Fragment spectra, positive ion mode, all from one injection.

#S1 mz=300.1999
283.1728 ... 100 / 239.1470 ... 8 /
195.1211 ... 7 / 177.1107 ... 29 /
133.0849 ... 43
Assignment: C12H26O7, seen as [M+NH4]+; assigned to Hexaethylene glycol, OCCOCCOCCOCCOCCOCCO. Class: Organooxygen compounds. Confidence 0.97. RT = 137 s.
Possible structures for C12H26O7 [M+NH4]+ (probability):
- 0.97 Hexaethylene glycol, OCCOCCOCCOCCOCCOCCO
- 0.03 not listed
Peak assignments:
- 133.0849: C6H13O3+
- 195.1211: C8H19O5+
- 239.1470: C10H23O6+ (loss of C2H7NO)
- 283.1728: C12H27O7+ (loss of NH3)

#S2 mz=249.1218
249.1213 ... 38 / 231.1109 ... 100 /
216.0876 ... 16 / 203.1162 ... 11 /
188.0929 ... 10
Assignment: C13H17N2O3+; most likely C13H16N2O3 as [M+H]+. No structure assigned. Confidence 0.89. RT = 135 s.
Possible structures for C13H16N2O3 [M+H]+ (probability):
- 0.05 Cc1c(N)c(O)c2c(C)c3n(c2c1O)CCC3O
- 0.05 Cc1c(CO)c2c(n1C)C(=O)C=C(N(C)C)C2=O
- 0.03 CC1=C(N2CC2)C(=O)C(CCO)=C(N2CC2)C1=O
- 0.87 not listed
Peak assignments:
- 203.1162: C12H15N2O+ (loss of CH2O2)
- 216.0876: C12H12N2O2+•
- 231.1109: C13H15N2O2+ (loss of H2O)
- 249.1213: C13H17N2O3+ (precursor)

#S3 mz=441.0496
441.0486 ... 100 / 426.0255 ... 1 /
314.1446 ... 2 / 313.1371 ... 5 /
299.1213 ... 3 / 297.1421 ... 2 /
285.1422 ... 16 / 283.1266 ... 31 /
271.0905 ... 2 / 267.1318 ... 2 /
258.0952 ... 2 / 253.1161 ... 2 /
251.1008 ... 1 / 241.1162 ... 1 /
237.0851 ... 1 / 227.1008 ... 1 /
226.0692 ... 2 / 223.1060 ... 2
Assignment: No confident match or formula. RT = 128 s

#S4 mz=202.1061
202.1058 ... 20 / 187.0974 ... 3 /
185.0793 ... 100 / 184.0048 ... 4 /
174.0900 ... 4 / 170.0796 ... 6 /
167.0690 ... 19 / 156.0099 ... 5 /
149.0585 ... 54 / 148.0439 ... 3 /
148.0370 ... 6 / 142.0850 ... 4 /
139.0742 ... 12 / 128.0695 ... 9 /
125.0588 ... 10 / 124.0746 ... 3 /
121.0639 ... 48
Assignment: Composition C9H16NO4+; not identified further. Confidence 0.99. RT = 139 s.
Peak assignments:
- 121.0639: C8H9O+ (loss of CH7NO3)
- 125.0588: C7H9O2+ (loss of C2H7NO2)
- 128.0695: C6H10NO2+ (loss of C3H6O2)
- 139.0742: C8H11O2+ (loss of CH5NO2)
- 142.0850: C7H12NO2+ (loss of C2H4O2)
- 149.0585: C9H9O2+ (loss of 2 H2O + NH3)
- 167.0690: C9H11O3+ (loss of H2O + NH3)
- 170.0796: C8H12NO3+ (loss of CH4O)
- 185.0793: C9H13O4+ (loss of NH3)
- 202.1058: C9H16NO4+ (precursor)

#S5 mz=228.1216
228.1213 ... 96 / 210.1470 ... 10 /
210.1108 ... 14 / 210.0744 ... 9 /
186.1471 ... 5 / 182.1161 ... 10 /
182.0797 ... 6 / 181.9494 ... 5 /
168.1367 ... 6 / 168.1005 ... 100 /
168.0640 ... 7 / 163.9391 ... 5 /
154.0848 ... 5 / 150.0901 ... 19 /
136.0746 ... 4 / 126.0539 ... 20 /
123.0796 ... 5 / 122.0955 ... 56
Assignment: C11H18NO4+; most likely C11H17NO4 as [M+H]+. No structure assigned. Confidence 0.70. RT = 123 s.
Peak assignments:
- 122.0955: C8H12N+
- 123.0796: C8H11O+
- 126.0539: C6H8NO2+
- 136.0746: C8H10NO+ (loss of C3H8O3)
- 150.0901: C9H12NO+ (loss of C2H6O3)
- 154.0848: C8H12NO2+ (loss of C3H6O2)
- 168.0640: C8H10NO3+ (loss of C3H8O)
- 168.1005: C9H14NO2+ (loss of C2H4O2)
- 182.0797: C9H12NO3+ (loss of C2H6O)
- 182.1161: C10H16NO2+ (loss of CH2O2)
- 210.1108: C11H16NO3+ (loss of H2O)
- 228.1213: C11H18NO4+ (precursor)

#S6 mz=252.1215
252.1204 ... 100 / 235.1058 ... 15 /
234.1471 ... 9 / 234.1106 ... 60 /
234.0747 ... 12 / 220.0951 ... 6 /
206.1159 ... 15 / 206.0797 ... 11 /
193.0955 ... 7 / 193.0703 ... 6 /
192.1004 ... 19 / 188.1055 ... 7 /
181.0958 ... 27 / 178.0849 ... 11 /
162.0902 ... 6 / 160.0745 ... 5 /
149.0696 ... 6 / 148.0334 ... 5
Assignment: C13H18NO4+; most likely C13H17NO4 as [M+H]+. No structure assigned. Confidence 0.94. RT = 115 s.
Peak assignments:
- 160.0745: C10H10NO+ (loss of C3H8O3)
- 162.0902: C10H12NO+ (loss of C3H6O3)
- 178.0849: C10H12NO2+ (loss of C3H6O2)
- 188.1055: C12H14NO+ (loss of CH2O2 + H2O)
- 192.1004: C11H14NO2+ (loss of C2H4O2)
- 206.0797: C11H12NO3+ (loss of C2H6O)
- 206.1159: C12H16NO2+ (loss of CH2O2)
- 220.0951: C12H14NO3+ (loss of CH4O)
- 234.1106: C13H16NO3+ (loss of H2O)
- 252.1204: C13H18NO4+ (precursor)

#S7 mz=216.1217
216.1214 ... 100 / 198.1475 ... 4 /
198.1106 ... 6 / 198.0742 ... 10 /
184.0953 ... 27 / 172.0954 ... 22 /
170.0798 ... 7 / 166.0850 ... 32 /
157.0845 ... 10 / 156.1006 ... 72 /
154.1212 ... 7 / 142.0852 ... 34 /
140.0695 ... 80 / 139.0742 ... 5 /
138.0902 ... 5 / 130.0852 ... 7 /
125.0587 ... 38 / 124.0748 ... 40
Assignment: Composition C10H18NO4+; not identified further. Confidence 1.00. RT = 115 s.
Peak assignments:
- 124.0748: C7H10NO+ (loss of C3H8O3)
- 125.0587: C7H9O2+ (loss of C3H9NO2)
- 130.0852: C6H12NO2+ (loss of C4H6O2)
- 138.0902: C8H12NO+ (loss of C2H6O3)
- 139.0742: C8H11O2+ (loss of C2H7NO2)
- 140.0695: C7H10NO2+ (loss of C3H8O2)
- 142.0852: C7H12NO2+ (loss of C3H6O2)
- 154.1212: C9H16NO+ (loss of CH2O3)
- 156.1006: C8H14NO2+ (loss of C2H4O2)
- 157.0845: C8H13O3+ (loss of C2H5NO)
- 166.0850: C9H12NO2+ (loss of CH6O2)
- 170.0798: C8H12NO3+ (loss of C2H6O)
- 172.0954: C8H14NO3+ (loss of C2H4O)
- 184.0953: C9H14NO3+ (loss of CH4O)
- 198.1106: C10H16NO3+ (loss of H2O)
- 216.1214: C10H18NO4+ (precursor)

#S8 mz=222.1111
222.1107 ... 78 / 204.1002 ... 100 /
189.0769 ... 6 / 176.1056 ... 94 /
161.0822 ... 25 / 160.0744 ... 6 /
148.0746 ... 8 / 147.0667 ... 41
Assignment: C12H16NO3+; most likely C12H15NO3 as [M+H]+. No structure assigned. Confidence 0.91. RT = 120 s.
Peak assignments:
- 147.0667: C9H9NO+•
- 148.0746: C9H10NO+ (loss of C3H6O2)
- 160.0744: C10H10NO+ (loss of C2H6O2)
- 161.0822: C10H11NO+•
- 176.1056: C11H14NO+ (loss of CH2O2)
- 204.1002: C12H14NO2+ (loss of H2O)
- 222.1107: C12H16NO3+ (precursor)

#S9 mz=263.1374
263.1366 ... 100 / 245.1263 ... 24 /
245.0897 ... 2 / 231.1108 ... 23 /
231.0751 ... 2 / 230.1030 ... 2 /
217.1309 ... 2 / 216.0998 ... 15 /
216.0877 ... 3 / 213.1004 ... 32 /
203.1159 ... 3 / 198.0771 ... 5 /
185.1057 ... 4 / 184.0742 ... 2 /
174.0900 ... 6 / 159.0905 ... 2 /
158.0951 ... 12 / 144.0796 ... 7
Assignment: Composition C14H19N2O3+; not identified further. Confidence 1.00. RT = 139 s.
Peak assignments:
- 144.0796: C10H10N+
- 158.0951: C11H12N+
- 159.0905: C10H11N2+
- 174.0900: C11H12NO+ (loss of C3H7NO2)
- 184.0742: C12H10NO+ (loss of C2H9NO2)
- 185.1057: C12H13N2+ (loss of C2H6O3)
- 198.0771: C12H10N2O+•
- 203.1159: C12H15N2O+ (loss of C2H4O2)
- 213.1004: C13H13N2O+ (loss of CH6O2)
- 216.0998: C13H14NO2+ (loss of CH5NO)
- 217.1309: C13H17N2O+ (loss of CH2O2)
- 231.1108: C13H15N2O2+ (loss of CH4O)
- 245.1263: C14H17N2O2+ (loss of H2O)
- 263.1366: C14H19N2O3+ (precursor)

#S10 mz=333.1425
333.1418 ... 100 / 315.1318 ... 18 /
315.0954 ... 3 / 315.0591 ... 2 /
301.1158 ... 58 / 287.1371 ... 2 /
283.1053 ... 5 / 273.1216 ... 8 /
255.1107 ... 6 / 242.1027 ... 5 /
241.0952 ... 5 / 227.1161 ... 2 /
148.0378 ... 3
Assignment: Composition C17H21N2O5+; not identified further. Confidence 1.00. RT = 133 s.
Peak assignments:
- 148.0378: C8H6NO2+
- 241.0952: C14H13N2O2+ (loss of C3H8O3)
- 255.1107: C15H15N2O2+ (loss of C2H6O3)
- 273.1216: C15H17N2O3+ (loss of C2H4O2)
- 283.1053: C16H15N2O3+ (loss of CH6O2)
- 301.1158: C16H17N2O4+ (loss of CH4O)
- 315.1318: C17H19N2O4+ (loss of H2O)
- 333.1418: C17H21N2O5+ (precursor)

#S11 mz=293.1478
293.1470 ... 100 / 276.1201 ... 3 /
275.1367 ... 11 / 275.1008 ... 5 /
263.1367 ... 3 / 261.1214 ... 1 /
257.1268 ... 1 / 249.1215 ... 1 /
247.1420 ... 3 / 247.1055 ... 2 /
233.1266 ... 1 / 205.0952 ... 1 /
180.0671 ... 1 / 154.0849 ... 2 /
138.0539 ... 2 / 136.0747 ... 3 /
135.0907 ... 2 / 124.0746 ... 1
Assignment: Composition C15H21N2O4+; not identified further. Confidence 0.94. RT = 121 s.
Peak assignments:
- 124.0746: C7H10NO+
- 135.0907: C8H11N2+
- 136.0747: C8H10NO+
- 138.0539: C7H8NO2+
- 154.0849: C8H12NO2+
- 205.0952: C11H13N2O2+ (loss of C4H8O2)
- 233.1266: C13H17N2O2+ (loss of C2H4O2)
- 247.1055: C13H15N2O3+ (loss of C2H6O)
- 247.1420: C14H19N2O2+ (loss of CH2O2)
- 249.1215: C13H17N2O3+ (loss of C2H4O)
- 257.1268: C15H17N2O2+ (loss of 2 H2O)
- 261.1214: C14H17N2O3+ (loss of CH4O)
- 263.1367: C14H19N2O3+ (loss of CH2O)
- 275.1367: C15H19N2O3+ (loss of H2O)
- 276.1201: C15H18NO4+ (loss of NH3)
- 293.1470: C15H21N2O4+ (precursor)

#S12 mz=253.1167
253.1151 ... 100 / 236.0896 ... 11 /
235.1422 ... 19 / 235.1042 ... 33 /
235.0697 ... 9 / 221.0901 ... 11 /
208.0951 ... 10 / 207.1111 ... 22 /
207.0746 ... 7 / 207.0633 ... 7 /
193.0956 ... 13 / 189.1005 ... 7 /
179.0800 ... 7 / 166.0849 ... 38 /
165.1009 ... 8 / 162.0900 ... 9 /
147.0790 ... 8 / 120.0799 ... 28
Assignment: C12H17N2O4+; most likely C12H16N2O4 as [M+H]+. No structure assigned. Class: Carboxylic acids and derivatives. Confidence 0.91. RT = 127 s.
Peak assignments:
- 120.0799: C8H10N+
- 147.0790: C10H11O+
- 162.0900: C10H12NO+ (loss of C2H5NO3)
- 165.1009: C9H13N2O+ (loss of C3H4O3)
- 166.0849: C9H12NO2+ (loss of C3H5NO2)
- 179.0800: C9H11N2O2+ (loss of C3H6O2)
- 189.1005: C11H13N2O+ (loss of CH2O2 + H2O)
- 193.0956: C10H13N2O2+ (loss of C2H4O2)
- 207.0633: C11H11O4+ (loss of CH6N2)
- 207.0746: C10H11N2O3+ (loss of C2H6O)
- 207.1111: C11H15N2O2+ (loss of CH2O2)
- 208.0951: C11H14NO3+ (loss of CH3NO)
- 221.0901: C11H13N2O3+ (loss of CH4O)
- 236.0896: C12H14NO4+ (loss of NH3)
- 253.1151: C12H17N2O4+ (precursor)

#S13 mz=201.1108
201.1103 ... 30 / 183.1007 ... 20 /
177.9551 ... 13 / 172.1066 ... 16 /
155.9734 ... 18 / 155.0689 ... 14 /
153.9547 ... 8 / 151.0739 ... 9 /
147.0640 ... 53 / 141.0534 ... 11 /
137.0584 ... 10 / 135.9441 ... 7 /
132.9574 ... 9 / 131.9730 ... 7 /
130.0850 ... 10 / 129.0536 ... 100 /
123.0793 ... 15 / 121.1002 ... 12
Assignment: Composition C10H17O4+; not identified further. Confidence 0.99. RT = 113 s.
Peak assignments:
- 121.1002: C9H13+ (loss of CH4O4)
- 123.0793: C8H11O+ (loss of C2H6O3)
- 129.0536: C6H9O3+ (loss of C4H8O)
- 137.0584: C8H9O2+ (loss of C2H8O2)
- 141.0534: C7H9O3+ (loss of C3H8O)
- 147.0640: C6H11O4+ (loss of C4H6)
- 151.0739: C9H11O2+ (loss of CH6O2)
- 155.0689: C8H11O3+ (loss of C2H6O)
- 183.1007: C10H15O3+ (loss of H2O)
- 201.1103: C10H17O4+ (precursor)

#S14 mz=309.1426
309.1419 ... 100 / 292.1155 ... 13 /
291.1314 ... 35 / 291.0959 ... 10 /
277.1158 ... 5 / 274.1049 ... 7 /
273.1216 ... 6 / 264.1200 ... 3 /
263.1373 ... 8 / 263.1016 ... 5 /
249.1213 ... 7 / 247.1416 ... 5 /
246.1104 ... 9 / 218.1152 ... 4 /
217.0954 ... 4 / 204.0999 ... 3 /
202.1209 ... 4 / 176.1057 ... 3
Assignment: Composition C15H21N2O5+; not identified further. Confidence 1.00. RT = 129 s.
Peak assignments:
- 176.1057: C11H14NO+
- 202.1209: C13H16NO+
- 204.0999: C12H14NO2+
- 217.0954: C12H13N2O2+ (loss of C3H8O3)
- 218.1152: C13H16NO2+ (loss of C2H5NO3)
- 246.1104: C14H16NO3+ (loss of CH5NO2)
- 247.1416: C14H19N2O2+ (loss of CH2O3)
- 249.1213: C13H17N2O3+ (loss of C2H4O2)
- 263.1373: C14H19N2O3+ (loss of CH2O2)
- 264.1200: C14H18NO4+ (loss of CH3NO)
- 273.1216: C15H17N2O3+ (loss of 2 H2O)
- 274.1049: C15H16NO4+ (loss of H2O + NH3)
- 277.1158: C14H17N2O4+ (loss of CH4O)
- 291.1314: C15H19N2O4+ (loss of H2O)
- 292.1155: C15H18NO5+ (loss of NH3)
- 309.1419: C15H21N2O5+ (precursor)

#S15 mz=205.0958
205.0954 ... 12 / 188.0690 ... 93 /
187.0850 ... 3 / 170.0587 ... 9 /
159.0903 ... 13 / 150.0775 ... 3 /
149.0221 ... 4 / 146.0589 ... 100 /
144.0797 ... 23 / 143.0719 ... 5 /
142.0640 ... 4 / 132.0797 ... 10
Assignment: Level 2: Tryptophan | C11H12N2O2 | [M+H]+ | NC(Cc1c[nH]c2ccccc12)C(=O)O Could also be O=C(O)CNCc1c[nH]c2ccccc12. RT = 133 s.
Peak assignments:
- 132.0797: C9H10N+ (loss of C2H3NO2)
- 142.0640: C10H8N+ (loss of CH5NO2)
- 144.0797: C10H10N+ (loss of CH3NO2)
- 146.0589: C9H8NO+ (loss of C2H5NO)
- 159.0903: C10H11N2+ (loss of CH2O2)
- 170.0587: C11H8NO+ (loss of H2O + NH3)
- 188.0690: C11H10NO2+ (loss of NH3)
- 205.0954: C11H13N2O2+ (precursor)

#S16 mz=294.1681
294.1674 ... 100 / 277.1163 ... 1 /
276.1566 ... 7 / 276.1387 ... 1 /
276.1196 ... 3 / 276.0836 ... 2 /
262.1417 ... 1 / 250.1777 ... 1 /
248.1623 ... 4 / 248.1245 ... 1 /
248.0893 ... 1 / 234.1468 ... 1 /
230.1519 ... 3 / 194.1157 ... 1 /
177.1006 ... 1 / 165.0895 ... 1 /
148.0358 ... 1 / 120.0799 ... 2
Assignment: Composition C16H24NO4+; not identified further. Confidence 1.00. RT = 132 s.
Peak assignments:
- 120.0799: C8H10N+
- 165.0895: C10H13O2+
- 194.1157: C11H16NO2+
- 230.1519: C15H20NO+ (loss of CH2O2 + H2O)
- 234.1468: C14H20NO2+ (loss of C2H4O2)
- 248.1623: C15H22NO2+ (loss of CH2O2)
- 250.1777: C15H24NO2+ (loss of CO2)
- 262.1417: C15H20NO3+ (loss of CH4O)
- 276.1566: C16H22NO3+ (loss of H2O)
- 294.1674: C16H24NO4+ (precursor)

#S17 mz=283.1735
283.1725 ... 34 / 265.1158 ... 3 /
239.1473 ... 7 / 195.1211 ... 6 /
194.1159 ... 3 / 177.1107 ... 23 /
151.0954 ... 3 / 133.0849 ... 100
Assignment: C12H26O7, seen as [M+H]+; assigned to Hexaethylene glycol, OCCOCCOCCOCCOCCOCCO. Class: Organooxygen compounds. Confidence 0.95. RT = 138 s.
Possible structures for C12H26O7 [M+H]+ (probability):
- 0.95 Hexaethylene glycol, OCCOCCOCCOCCOCCOCCO
- 0.05 not listed
Peak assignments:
- 133.0849: C6H13O3+
- 177.1107: C8H17O4+
- 195.1211: C8H19O5+ (loss of C4H8O2)
- 239.1473: C10H23O6+ (loss of C2H4O)
- 283.1725: C12H27O7+ (precursor)

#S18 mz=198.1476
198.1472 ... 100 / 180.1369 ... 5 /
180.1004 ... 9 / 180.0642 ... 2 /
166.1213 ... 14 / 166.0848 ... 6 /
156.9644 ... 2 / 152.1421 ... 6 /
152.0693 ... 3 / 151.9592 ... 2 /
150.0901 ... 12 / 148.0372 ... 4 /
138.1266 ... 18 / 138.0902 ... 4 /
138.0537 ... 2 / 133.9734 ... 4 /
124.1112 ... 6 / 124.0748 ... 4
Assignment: Composition C11H20NO2+; not identified further. Confidence 0.99. RT = 121 s.
Peak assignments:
- 124.0748: C7H10NO+ (loss of C4H10O)
- 124.1112: C8H14N+ (loss of C3H6O2)
- 138.0902: C8H12NO+ (loss of C3H8O)
- 138.1266: C9H16N+ (loss of C2H4O2)
- 150.0901: C9H12NO+ (loss of C2H8O)
- 152.1421: C10H18N+ (loss of CH2O2)
- 166.1213: C10H16NO+ (loss of CH4O)
- 180.1369: C11H18NO+ (loss of H2O)
- 198.1472: C11H20NO2+ (precursor)

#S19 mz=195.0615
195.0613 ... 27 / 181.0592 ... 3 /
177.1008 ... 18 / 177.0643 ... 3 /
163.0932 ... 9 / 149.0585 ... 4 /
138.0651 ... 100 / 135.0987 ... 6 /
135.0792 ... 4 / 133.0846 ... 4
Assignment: Unassigned. RT = 126 s

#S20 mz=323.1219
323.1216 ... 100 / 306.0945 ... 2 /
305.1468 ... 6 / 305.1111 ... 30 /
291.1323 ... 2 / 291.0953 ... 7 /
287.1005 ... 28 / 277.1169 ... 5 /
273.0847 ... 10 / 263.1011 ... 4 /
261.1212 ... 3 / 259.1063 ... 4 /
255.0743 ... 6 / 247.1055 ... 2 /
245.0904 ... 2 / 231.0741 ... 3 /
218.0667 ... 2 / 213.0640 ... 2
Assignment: Composition C15H19N2O6+; not identified further. Confidence 1.00. RT = 132 s.
Peak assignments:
- 213.0640: C12H9N2O2+
- 231.0741: C12H11N2O3+ (loss of C3H8O3)
- 245.0904: C13H13N2O3+ (loss of C2H6O3)
- 247.1055: C13H15N2O3+ (loss of C2H4O3)
- 255.0743: C14H11N2O3+ (loss of CH8O3)
- 259.1063: C14H15N2O3+ (loss of CH2O2 + H2O)
- 261.1212: C14H17N2O3+ (loss of CH2O3)
- 263.1011: C13H15N2O4+ (loss of C2H4O2)
- 273.0847: C14H13N2O4+ (loss of CH6O2)
- 277.1169: C14H17N2O4+ (loss of CH2O2)
- 287.1005: C15H15N2O4+ (loss of 2 H2O)
- 291.0953: C14H15N2O5+ (loss of CH4O)
- 305.1111: C15H17N2O5+ (loss of H2O)
- 306.0945: C15H16NO6+ (loss of NH3)
- 323.1216: C15H19N2O6+ (precursor)

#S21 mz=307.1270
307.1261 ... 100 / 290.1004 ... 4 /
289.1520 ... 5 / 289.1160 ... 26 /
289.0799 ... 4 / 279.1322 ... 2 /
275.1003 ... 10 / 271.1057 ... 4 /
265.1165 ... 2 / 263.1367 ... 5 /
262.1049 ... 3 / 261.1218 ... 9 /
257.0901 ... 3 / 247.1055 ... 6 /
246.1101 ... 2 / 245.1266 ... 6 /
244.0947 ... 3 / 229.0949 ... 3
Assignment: Composition C15H19N2O5+; not identified further. Confidence 1.00. RT = 123 s.
Peak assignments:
- 229.0949: C13H13N2O2+ (loss of C2H6O3)
- 244.0947: C14H14NO3+ (loss of CH5NO2)
- 245.1266: C14H17N2O2+ (loss of CH2O3)
- 246.1101: C14H16NO3+ (loss of CH3NO2)
- 247.1055: C13H15N2O3+ (loss of C2H4O2)
- 257.0901: C14H13N2O3+ (loss of CH6O2)
- 261.1218: C14H17N2O3+ (loss of CH2O2)
- 262.1049: C14H16NO4+ (loss of CH3NO)
- 263.1367: C14H19N2O3+ (loss of CO2)
- 265.1165: C13H17N2O4+ (loss of C2H2O)
- 271.1057: C15H15N2O3+ (loss of 2 H2O)
- 275.1003: C14H15N2O4+ (loss of CH4O)
- 279.1322: C14H19N2O4+ (loss of CO)
- 289.1160: C15H17N2O4+ (loss of H2O)
- 290.1004: C15H16NO5+ (loss of NH3)
- 307.1261: C15H19N2O5+ (precursor)

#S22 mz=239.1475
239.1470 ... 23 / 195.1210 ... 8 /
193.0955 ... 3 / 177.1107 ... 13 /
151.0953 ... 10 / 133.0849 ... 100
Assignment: C10H22O6, seen as [M+H]+; assigned to pentaethylene glycol, OCCOCCOCCOCCOCCO. Class: Organooxygen compounds. Confidence 0.93. RT = 118 s.
Possible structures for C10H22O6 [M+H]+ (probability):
- 0.93 pentaethylene glycol, OCCOCCOCCOCCOCCO
- 0.07 not listed
Peak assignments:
- 133.0849: C6H13O3+
- 151.0953: C6H15O4+ (loss of C4H8O2)
- 177.1107: C8H17O4+ (loss of C2H6O2)
- 195.1210: C8H19O5+ (loss of C2H4O)
- 239.1470: C10H23O6+ (precursor)

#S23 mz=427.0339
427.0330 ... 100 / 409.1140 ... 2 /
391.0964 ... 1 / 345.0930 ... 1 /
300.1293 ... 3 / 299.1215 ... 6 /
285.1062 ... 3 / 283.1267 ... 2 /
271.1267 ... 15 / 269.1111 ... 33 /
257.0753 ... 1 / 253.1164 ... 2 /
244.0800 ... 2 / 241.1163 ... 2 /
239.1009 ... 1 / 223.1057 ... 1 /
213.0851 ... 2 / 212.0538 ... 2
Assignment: No annotation. RT = 136 s

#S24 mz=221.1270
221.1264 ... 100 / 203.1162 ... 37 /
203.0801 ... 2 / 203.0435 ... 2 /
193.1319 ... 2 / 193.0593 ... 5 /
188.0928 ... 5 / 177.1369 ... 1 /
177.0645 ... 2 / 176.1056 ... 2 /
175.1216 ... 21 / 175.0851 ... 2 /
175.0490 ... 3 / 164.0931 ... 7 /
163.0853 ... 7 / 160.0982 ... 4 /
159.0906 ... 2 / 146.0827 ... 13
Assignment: Composition C12H17N2O2+; not identified further. Confidence 1.00. RT = 114 s.
Peak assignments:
- 146.0827: C9H10N2+•
- 159.0906: C10H11N2+ (loss of C2H6O2)
- 160.0982: C10H12N2+•
- 163.0853: C9H11N2O+ (loss of C3H6O)
- 164.0931: C9H12N2O+•
- 175.0851: C10H11N2O+ (loss of C2H6O)
- 175.1216: C11H15N2+ (loss of CH2O2)
- 176.1056: C11H14NO+ (loss of CH3NO)
- 177.0645: C9H9N2O2+ (loss of C3H8)
- 177.1369: C11H17N2+ (loss of CO2)
- 188.0928: C11H12N2O+•
- 193.1319: C11H17N2O+ (loss of CO)
- 203.1162: C12H15N2O+ (loss of H2O)
- 221.1264: C12H17N2O2+ (precursor)

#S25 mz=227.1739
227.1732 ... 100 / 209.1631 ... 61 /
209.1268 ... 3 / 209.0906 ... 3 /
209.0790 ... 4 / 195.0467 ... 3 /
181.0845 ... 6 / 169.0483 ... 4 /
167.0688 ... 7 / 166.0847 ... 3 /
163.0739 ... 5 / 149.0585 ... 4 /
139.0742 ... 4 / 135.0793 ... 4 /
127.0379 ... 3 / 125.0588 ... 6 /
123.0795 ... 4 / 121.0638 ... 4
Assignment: Composition C12H23N2O2+; not identified further. Confidence 0.95. RT = 139 s.
Peak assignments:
- 121.0638: C8H9O+
- 123.0795: C8H11O+
- 125.0588: C7H9O2+
- 135.0793: C9H11O+ (loss of C3H12N2O)
- 139.0742: C8H11O2+ (loss of C4H12N2)
- 209.1631: C12H21N2O+ (loss of H2O)
- 227.1732: C12H23N2O2+ (precursor)

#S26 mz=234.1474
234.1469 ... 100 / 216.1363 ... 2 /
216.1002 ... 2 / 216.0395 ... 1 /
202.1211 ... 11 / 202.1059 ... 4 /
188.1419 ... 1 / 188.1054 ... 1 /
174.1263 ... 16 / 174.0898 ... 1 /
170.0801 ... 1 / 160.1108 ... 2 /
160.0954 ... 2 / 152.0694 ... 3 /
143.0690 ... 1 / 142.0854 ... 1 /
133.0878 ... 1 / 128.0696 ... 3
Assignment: Composition C14H20NO2+; not identified further. Confidence 0.99. RT = 134 s.
Peak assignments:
- 128.0696: C6H10NO2+
- 142.0854: C7H12NO2+ (loss of C7H8)
- 152.0694: C8H10NO2+ (loss of C6H10)
- 160.1108: C11H14N+ (loss of C3H6O2)
- 174.0898: C11H12NO+ (loss of C3H8O)
- 174.1263: C12H16N+ (loss of C2H4O2)
- 188.1054: C12H14NO+ (loss of C2H6O)
- 188.1419: C13H18N+ (loss of CH2O2)
- 202.1211: C13H16NO+ (loss of CH4O)
- 216.1363: C14H18NO+ (loss of H2O)
- 234.1469: C14H20NO2+ (precursor)

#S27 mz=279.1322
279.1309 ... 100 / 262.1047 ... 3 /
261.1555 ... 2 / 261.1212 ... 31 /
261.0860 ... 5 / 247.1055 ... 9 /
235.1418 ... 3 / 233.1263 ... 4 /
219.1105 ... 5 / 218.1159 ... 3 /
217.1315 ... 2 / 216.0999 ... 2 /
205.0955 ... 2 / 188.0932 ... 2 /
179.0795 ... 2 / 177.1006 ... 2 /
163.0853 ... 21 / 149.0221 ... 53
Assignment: Composition C14H19N2O4+; not identified further. Confidence 0.97. RT = 131 s.
Peak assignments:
- 149.0221: C8H5O3+
- 163.0853: C9H11N2O+
- 217.1315: C13H17N2O+ (loss of CH2O3)
- 218.1159: C13H16NO2+ (loss of CH3NO2)
- 219.1105: C12H15N2O2+ (loss of C2H4O2)
- 233.1263: C13H17N2O2+ (loss of CH2O2)
- 235.1418: C13H19N2O2+ (loss of CO2)
- 247.1055: C13H15N2O3+ (loss of CH4O)
- 261.1212: C14H17N2O3+ (loss of H2O)
- 262.1047: C14H16NO4+ (loss of NH3)
- 279.1309: C14H19N2O4+ (precursor)

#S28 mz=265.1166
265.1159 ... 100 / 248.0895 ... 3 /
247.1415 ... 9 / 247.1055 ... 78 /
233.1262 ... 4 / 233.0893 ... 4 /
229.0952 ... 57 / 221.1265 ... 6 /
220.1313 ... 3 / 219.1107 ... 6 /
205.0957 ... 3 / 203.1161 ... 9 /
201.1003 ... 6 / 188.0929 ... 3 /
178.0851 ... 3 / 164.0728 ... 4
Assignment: Composition C13H17N2O4+; not identified further. Confidence 1.00. RT = 133 s.
Peak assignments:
- 201.1003: C12H13N2O+ (loss of CH2O2 + H2O)
- 203.1161: C12H15N2O+ (loss of CH2O3)
- 219.1107: C12H15N2O2+ (loss of CH2O2)
- 221.1265: C12H17N2O2+ (loss of CO2)
- 229.0952: C13H13N2O2+ (loss of 2 H2O)
- 233.0893: C12H13N2O3+ (loss of CH4O)
- 247.1055: C13H15N2O3+ (loss of H2O)
- 265.1159: C13H17N2O4+ (precursor)

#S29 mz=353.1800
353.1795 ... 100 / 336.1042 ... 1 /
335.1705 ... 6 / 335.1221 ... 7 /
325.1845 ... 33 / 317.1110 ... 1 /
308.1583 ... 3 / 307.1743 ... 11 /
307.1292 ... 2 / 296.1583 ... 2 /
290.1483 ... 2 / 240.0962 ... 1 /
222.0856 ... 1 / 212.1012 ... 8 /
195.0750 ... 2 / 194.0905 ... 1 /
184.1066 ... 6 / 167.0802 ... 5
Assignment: Composition C16H25N4O5+; not identified further. Confidence 1.00. RT = 125 s.
Peak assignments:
- 167.0802: C8H11N2O2+
- 184.1066: C8H14N3O2+
- 195.0750: C9H11N2O3+
- 212.1012: C9H14N3O3+
- 240.0962: C10H14N3O4+
- 290.1483: C15H20N3O3+ (loss of CH5NO2)
- 296.1583: C14H22N3O4+ (loss of C2H3NO)
- 307.1743: C15H23N4O3+ (loss of CH2O2)
- 308.1583: C15H22N3O4+ (loss of CH3NO)
- 325.1845: C15H25N4O4+ (loss of CO)
- 353.1795: C16H25N4O5+ (precursor)

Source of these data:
Listed for the study as a whole: Synechococcus, environmental samples
Instrument: Orbitrap Fusion
Preparation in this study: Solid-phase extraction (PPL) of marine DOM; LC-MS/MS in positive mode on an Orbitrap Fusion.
Method: positive mode MS2, Orbitrap Fusion
Material: marine DOM (PPL extract)
Title: DOM Interlab-LCMS 2021 - lab20
Keywords: DOM, Inter-Lab study
